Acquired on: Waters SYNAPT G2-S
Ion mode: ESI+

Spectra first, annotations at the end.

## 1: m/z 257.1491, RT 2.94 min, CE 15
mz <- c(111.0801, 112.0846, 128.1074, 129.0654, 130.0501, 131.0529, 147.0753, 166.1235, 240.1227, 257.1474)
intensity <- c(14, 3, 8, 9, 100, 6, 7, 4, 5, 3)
label <- c("C7H11O+", NA, "C7H14NO+", "C5H9N2O2+", "C5H8NO3+", NA, "C5H11N2O3+", "C10H16NO+ loss of C2H5NO3", "C12H18NO4+ loss of NH3", "C12H21N2O4+ (precursor)")
## 2: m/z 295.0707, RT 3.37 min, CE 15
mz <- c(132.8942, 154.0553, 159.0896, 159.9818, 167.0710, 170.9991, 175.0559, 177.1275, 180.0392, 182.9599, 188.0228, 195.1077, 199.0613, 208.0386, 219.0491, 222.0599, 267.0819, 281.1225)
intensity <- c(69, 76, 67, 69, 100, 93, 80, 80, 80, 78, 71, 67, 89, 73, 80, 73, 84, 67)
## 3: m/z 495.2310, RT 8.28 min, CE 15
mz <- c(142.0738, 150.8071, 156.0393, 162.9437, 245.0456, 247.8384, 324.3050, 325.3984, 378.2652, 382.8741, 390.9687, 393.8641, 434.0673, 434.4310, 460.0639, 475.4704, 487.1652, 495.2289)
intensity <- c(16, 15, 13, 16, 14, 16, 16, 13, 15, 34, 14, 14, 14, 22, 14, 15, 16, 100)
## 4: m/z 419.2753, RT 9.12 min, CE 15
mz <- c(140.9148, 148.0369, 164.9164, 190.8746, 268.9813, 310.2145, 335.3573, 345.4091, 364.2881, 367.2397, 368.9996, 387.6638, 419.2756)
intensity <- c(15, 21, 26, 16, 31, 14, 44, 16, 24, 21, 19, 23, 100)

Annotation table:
1 (257.1491): Composition C12H21N2O4+; not identified further. Likely class: Carboxylic acids and derivatives.
2 (295.0707): No annotation.
3 (495.2310): Unassigned.
4 (419.2753): Unassigned.
